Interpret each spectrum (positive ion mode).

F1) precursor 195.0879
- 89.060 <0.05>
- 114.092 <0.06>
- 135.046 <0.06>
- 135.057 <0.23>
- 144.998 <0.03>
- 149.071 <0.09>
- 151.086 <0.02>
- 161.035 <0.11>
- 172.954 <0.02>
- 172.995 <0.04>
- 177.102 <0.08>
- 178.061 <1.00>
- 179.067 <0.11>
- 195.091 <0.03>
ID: The ion is C8H11N4O2+. Estimated probability 1.00. RT = 0.6 min.
Fragment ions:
  195.091 = C8H11N4O2+ (precursor)
  178.061 = C8H8N3O2+
Candidates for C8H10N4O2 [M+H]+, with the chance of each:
  [3-(carbamoylamino)phenyl]urea, NC(=O)Nc1cccc(NC(N)=O)c1 (38%)
  3-(2-carbamoylhydrazinyl)benzamide, NC(=O)NNc1cccc(C(N)=O)c1 (4%)
  none of these (58%)

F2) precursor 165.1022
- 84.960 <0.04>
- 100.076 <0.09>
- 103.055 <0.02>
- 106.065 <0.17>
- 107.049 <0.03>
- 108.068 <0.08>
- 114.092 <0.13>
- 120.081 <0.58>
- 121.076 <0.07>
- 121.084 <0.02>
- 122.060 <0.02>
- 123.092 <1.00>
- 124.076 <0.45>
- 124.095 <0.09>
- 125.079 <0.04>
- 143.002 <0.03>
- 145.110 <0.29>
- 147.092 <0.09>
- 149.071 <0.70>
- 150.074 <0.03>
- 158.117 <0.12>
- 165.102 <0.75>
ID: The ion is C9H13N2O+. Estimated probability 0.97. RT = 0.6 min.
Fragment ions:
  165.102 = C9H13N2O+ (precursor)
  149.071 = C8H9N2O+
  147.092 = C9H11N2+
  124.076 = C7H10NO+
  123.092 = C7H11N2+
  121.076 = C7H9N2+
  120.081 = C8H10N+
  106.065 = C7H8N+
  100.076 = C5H10NO+

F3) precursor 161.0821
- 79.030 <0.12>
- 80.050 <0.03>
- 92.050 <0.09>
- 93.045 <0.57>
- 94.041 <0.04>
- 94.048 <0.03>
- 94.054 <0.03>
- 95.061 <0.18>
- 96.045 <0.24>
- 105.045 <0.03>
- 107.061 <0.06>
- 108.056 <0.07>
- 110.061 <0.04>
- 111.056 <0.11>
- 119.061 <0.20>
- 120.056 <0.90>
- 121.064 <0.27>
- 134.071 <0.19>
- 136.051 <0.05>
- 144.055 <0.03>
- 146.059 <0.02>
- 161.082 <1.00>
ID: The ion is C8H9N4+. Estimated probability 1.00. RT = 0.1 min.
Fragment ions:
  161.082 = C8H9N4+ (precursor)
  134.071 = C7H8N3+
  121.064 = C6H7N3+•
  120.056 = C6H6N3+
  119.061 = C7H7N2+
  108.056 = C5H6N3+
  107.061 = C6H7N2+
  95.061 = C5H7N2+
  94.041 = C4H4N3+
  93.045 = C5H5N2+
  92.050 = C6H6N+
  79.030 = C4H3N2+

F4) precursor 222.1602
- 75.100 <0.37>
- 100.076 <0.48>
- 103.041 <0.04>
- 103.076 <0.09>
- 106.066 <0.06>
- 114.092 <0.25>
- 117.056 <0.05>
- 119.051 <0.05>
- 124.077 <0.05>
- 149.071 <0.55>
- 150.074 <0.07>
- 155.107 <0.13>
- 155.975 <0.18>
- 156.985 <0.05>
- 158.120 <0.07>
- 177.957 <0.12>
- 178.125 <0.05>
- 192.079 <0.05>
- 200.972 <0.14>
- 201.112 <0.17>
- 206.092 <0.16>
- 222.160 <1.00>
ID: Likely formula C12H19N3O ([M+H]+, ion C12H20N3O+). Class: Benzene and substituted derivatives. Estimated probability 0.99. RT = 1.4 min.
Fragment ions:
  222.160 = C12H20N3O+ (precursor)
  149.071 = C8H9N2O+
  114.092 = C6H12NO+
  106.066 = C7H8N+
  100.076 = C5H10NO+

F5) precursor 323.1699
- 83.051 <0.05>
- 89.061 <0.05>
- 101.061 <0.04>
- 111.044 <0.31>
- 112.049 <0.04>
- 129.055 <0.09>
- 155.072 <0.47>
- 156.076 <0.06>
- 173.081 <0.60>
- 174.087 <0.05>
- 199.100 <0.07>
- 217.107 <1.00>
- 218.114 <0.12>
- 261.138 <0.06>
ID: The ion is C14H27O8+. Estimated probability 0.98. RT = 0.1 min.
Fragment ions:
  217.107 = C10H17O5+
  173.081 = C8H13O4+
  129.055 = C6H9O3+
  111.044 = C6H7O2+

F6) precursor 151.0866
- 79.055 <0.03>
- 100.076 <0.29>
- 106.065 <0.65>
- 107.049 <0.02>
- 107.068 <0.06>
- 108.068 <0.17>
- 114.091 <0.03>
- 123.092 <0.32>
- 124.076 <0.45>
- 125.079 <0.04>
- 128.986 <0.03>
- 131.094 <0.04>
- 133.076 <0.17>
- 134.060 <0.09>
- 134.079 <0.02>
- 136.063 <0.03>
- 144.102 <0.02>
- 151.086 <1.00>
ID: Likely formula C8H10N2O ([M+H]+, ion C8H11N2O+). Estimated probability 0.98. RT = 0.5 min.
Fragment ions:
  151.086 = C8H11N2O+ (precursor)
  134.060 = C8H8NO+
  133.076 = C8H9N2+
  124.076 = C7H10NO+
  123.092 = C7H11N2+
  108.068 = C6H8N2+•
  106.065 = C7H8N+
  79.055 = C6H7+

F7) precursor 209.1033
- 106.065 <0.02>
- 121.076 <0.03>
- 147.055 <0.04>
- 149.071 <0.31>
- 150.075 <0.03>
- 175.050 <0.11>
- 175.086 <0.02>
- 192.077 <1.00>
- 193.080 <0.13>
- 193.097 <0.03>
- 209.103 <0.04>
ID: The ion is C9H13N4O2+. Estimated probability 1.00. RT = 0.9 min.
Fragment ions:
  209.103 = C9H13N4O2+ (precursor)
  192.077 = C9H10N3O2+
  149.071 = C8H9N2O+
Candidates, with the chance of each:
  [3-(carbamoylamino)-4-methylphenyl]urea, Cc1ccc(NC(N)=O)cc1NC(N)=O as [M+H]+ (19%)
  [3-(carbamoylamino)-2-methylphenyl]urea, Cc1c(NC(N)=O)cccc1NC(N)=O as [M+H]+ (6%)
  (3-isocyanato-4-methylphenyl)urea, Cc1ccc(NC(N)=O)cc1N=C=O as [M+NH4]+ (5%)
  none of these (70%)

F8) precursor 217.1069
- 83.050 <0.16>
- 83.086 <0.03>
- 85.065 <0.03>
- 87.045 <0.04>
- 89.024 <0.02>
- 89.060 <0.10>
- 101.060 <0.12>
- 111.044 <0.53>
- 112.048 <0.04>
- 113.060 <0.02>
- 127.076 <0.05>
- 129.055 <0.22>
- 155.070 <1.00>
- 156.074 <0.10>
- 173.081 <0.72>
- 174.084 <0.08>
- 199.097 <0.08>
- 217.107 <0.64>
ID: The ion is C10H17O5+. Estimated probability 0.99. RT = 0.1 min.
Fragment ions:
  217.107 = C10H17O5+ (precursor)
  199.097 = C10H15O4+
  173.081 = C8H13O4+
  129.055 = C6H9O3+
  127.076 = C7H11O2+
  111.044 = C6H7O2+
  101.060 = C5H9O2+
  89.060 = C4H9O2+
  83.050 = C5H7O+

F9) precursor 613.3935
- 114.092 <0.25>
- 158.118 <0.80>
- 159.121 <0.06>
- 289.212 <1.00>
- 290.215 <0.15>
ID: Unknown. RT = 0.4 min

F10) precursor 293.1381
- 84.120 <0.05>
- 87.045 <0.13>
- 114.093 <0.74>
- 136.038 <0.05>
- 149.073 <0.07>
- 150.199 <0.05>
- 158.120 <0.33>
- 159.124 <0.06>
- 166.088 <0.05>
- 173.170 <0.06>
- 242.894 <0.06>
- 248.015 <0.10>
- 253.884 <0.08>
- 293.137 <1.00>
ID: Unknown. RT = 1.1 min

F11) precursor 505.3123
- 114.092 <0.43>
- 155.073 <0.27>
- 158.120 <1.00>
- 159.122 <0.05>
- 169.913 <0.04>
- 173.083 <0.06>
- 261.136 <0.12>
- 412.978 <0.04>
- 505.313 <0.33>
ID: Unknown. RT = 1.2 min

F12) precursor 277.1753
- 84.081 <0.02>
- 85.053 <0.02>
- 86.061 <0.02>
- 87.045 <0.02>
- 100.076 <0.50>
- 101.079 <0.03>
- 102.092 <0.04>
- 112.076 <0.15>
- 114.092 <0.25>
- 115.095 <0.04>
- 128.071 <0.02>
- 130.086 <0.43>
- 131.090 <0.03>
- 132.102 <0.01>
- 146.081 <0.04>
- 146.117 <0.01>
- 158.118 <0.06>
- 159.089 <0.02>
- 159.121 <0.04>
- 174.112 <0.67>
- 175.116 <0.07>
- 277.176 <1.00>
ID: Likely formula C12H24N2O5 ([M+H]+, ion C12H25N2O5+). Estimated probability 0.92. RT = 0.3 min.
Fragment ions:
  277.176 = C12H25N2O5+ (precursor)
  174.112 = C8H16NO3+
  158.118 = C8H16NO2+
  146.081 = C6H12NO3+
  130.086 = C6H12NO2+
  114.092 = C6H12NO+
  112.076 = C6H10NO+
  102.092 = C5H12NO+
  100.076 = C5H10NO+
Candidates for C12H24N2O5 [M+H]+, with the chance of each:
  [O-][N+]1(CCOCC[N+]2([O-])CCOCC2)CCOCC1 (in silico) (15%)
  4-[2-(2-morpholin-4-yloxyethoxy)ethoxy]morpholine, C(CON1CCOCC1)OCCON1CCOCC1 (4%)
  none of these (81%)

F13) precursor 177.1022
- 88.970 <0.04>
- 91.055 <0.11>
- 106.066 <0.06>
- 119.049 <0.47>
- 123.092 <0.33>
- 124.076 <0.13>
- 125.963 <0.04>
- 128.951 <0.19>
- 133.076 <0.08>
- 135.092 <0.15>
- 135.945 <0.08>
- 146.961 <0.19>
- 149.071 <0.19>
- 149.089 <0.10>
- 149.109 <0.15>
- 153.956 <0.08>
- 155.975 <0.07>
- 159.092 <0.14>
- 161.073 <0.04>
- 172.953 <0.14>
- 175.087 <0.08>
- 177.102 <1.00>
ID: Likely formula C10H12N2O ([M+H]+, ion C10H13N2O+). Estimated probability 0.91. RT = 0.9 min.
Fragment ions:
  177.102 = C10H13N2O+ (precursor)
  159.092 = C10H11N2+
  149.071 = C8H9N2O+
  135.092 = C8H11N2+
  133.076 = C8H9N2+
  124.076 = C7H10NO+
  123.092 = C7H11N2+
  119.049 = C8H7O+
  106.066 = C7H8N+
  91.055 = C7H7+
Candidates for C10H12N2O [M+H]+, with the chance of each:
  N-(3-amino-4-methylphenyl)prop-2-enamide, C=CC(=O)Nc1ccc(C)c(N)c1 (17%)
  none of these (83%)

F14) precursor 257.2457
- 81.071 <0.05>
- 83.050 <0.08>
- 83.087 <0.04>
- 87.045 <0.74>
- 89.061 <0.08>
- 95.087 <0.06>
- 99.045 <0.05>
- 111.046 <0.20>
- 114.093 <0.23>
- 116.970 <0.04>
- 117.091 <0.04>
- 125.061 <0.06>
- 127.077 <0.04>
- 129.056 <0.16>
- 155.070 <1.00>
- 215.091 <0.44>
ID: Unassigned. RT = 0.1 min

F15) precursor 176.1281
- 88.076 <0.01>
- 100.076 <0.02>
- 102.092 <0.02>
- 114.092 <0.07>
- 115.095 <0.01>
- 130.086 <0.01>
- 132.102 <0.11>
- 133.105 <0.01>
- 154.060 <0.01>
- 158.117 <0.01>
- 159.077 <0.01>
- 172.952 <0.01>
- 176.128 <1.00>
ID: The ion is C8H18NO3+. Estimated probability 1.00. RT = 0.3 min.
Fragment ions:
  176.128 = C8H18NO3+ (precursor)
  158.117 = C8H16NO2+
  132.102 = C6H14NO2+
  130.086 = C6H12NO2+
  114.092 = C6H12NO+
  102.092 = C5H12NO+
  100.076 = C5H10NO+
  88.076 = C4H10NO+

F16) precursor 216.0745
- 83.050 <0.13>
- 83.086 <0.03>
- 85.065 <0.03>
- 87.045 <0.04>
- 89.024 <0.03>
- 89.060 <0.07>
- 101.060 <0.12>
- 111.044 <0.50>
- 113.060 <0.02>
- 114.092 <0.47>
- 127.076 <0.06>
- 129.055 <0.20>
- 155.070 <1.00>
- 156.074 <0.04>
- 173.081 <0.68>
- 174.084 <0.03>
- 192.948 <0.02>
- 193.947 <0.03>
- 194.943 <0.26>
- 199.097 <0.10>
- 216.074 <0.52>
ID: The ion is C9H11N3NaO2+. This ion alone may not settle the call. Estimated probability 0.91. RT = 1.2 min.
Fragment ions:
  216.074 = C9H11N3NaO2+ (precursor)
  127.076 = C7H11O2+
  111.044 = C6H7O2+
  101.060 = C5H9O2+
  87.045 = C4H7O2+
  83.050 = C5H7O+

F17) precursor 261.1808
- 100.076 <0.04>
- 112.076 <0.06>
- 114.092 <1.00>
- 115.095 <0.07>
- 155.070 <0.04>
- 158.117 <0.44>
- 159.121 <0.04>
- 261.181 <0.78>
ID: Likely formula C12H24N2O4 ([M+H]+, ion C12H25N2O4+). Estimated probability 0.97. RT = 0.6 min.
Fragment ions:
  261.181 = C12H25N2O4+ (precursor)
  158.117 = C8H16NO2+
  114.092 = C6H12NO+
  112.076 = C6H10NO+
Candidates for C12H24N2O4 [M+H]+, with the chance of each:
  [O-][N+]1(CCOCCN2CCOCC2)CCOCC1 (in silico) (12%)
  none of these (88%)

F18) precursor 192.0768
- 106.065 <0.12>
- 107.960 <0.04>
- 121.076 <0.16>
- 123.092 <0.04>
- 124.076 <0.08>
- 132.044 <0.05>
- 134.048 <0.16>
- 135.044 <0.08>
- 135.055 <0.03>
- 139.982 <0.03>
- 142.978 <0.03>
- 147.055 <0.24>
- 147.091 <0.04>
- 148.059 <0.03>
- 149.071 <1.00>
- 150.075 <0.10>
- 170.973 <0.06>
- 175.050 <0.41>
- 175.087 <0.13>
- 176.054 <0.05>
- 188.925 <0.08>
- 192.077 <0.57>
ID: The ion is C9H10N3O2+. Estimated probability 1.00. RT = 0.7 min.
Fragment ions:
  192.077 = C9H10N3O2+ (precursor)
  175.050 = C9H7N2O2+
  149.071 = C8H9N2O+
  147.055 = C8H7N2O+
  135.044 = C8H7O2+
  134.048 = C7H6N2O+•
  132.044 = C8H6NO+
  124.076 = C7H10NO+
  121.076 = C7H9N2+
  106.065 = C7H8N+

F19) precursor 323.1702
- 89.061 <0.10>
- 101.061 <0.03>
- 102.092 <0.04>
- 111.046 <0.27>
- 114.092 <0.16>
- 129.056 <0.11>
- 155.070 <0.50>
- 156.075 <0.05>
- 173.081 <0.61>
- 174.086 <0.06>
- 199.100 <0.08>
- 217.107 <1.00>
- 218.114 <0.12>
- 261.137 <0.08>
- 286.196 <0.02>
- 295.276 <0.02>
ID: The ion is C14H27O8+. Class: Fatty Acyls. Estimated probability 0.98. RT = 1.4 min.
Fragment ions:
  217.107 = C10H17O5+
  173.081 = C8H13O4+

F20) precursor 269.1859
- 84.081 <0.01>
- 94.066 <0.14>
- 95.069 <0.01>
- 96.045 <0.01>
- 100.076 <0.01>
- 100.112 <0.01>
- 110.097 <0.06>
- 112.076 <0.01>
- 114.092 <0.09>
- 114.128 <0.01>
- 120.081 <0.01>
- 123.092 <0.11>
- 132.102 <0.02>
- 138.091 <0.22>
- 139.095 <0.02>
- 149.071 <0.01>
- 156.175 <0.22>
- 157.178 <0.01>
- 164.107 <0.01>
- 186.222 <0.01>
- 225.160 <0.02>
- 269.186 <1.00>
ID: The ion is C14H25N2O3+. Estimated probability 0.96. RT = 1.0 min.
Fragment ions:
  269.186 = C14H25N2O3+ (precursor)
  225.160 = C12H21N2O2+
  164.107 = C10H14NO+
  156.175 = C10H22N+
  138.091 = C8H12NO+
  132.102 = C6H14NO2+
  123.092 = C7H11N2+
  120.081 = C8H10N+
  114.128 = C7H16N+
  114.092 = C6H12NO+
  110.097 = C7H12N+
  94.066 = C6H8N+

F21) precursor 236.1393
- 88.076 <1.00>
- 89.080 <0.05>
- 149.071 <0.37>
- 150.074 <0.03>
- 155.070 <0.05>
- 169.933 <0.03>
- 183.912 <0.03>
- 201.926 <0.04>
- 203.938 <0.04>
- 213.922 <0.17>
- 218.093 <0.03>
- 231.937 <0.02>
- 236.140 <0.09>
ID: Likely formula C12H17N3O2 ([M+H]+, ion C12H18N3O2+). Estimated probability 0.96. RT = 0.9 min.
Fragment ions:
  236.140 = C12H18N3O2+ (precursor)
  149.071 = C8H9N2O+
  88.076 = C4H10NO+
Candidates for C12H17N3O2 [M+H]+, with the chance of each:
  N-(3-amino-4-methylphenyl)morpholine-4-carboxamide, Cc1ccc(NC(=O)N2CCOCC2)cc1N (23%)
  N-(5-amino-2-methylphenyl)morpholine-4-carboxamide, Cc1ccc(N)cc1NC(=O)N1CCOCC1 (5%)
  none of these (72%)

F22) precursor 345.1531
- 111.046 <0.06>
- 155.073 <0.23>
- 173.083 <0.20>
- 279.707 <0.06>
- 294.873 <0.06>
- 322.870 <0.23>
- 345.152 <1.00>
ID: Not annotated. RT = 0.2 min

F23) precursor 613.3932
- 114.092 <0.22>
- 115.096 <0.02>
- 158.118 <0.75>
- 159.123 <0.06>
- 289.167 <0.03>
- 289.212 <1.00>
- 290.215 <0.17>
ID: No annotation. RT = 0.5 min

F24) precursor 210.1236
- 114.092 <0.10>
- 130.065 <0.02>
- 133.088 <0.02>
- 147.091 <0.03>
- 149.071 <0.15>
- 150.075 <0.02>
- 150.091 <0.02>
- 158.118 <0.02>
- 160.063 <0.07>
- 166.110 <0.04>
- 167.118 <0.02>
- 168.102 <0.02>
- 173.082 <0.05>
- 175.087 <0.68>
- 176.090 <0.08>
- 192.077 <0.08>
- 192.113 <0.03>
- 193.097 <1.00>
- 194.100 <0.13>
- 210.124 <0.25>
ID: Likely formula C10H15N3O2 ([M+H]+, ion C10H16N3O2+). Estimated probability 1.00. RT = 0.5 min.
Fragment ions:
  210.124 = C10H16N3O2+ (precursor)
  193.097 = C10H13N2O2+
  175.087 = C10H11N2O+
  149.071 = C8H9N2O+
  114.092 = C6H12NO+

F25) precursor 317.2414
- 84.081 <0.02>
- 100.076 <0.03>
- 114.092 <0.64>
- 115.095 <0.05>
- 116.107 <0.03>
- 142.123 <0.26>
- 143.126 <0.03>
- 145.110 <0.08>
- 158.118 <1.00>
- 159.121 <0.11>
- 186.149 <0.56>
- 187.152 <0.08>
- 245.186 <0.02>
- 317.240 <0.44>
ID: No annotation. RT = 0.3 min

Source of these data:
Source: Homo sapiens
Mass spectrometer: Q Exactive
Preparation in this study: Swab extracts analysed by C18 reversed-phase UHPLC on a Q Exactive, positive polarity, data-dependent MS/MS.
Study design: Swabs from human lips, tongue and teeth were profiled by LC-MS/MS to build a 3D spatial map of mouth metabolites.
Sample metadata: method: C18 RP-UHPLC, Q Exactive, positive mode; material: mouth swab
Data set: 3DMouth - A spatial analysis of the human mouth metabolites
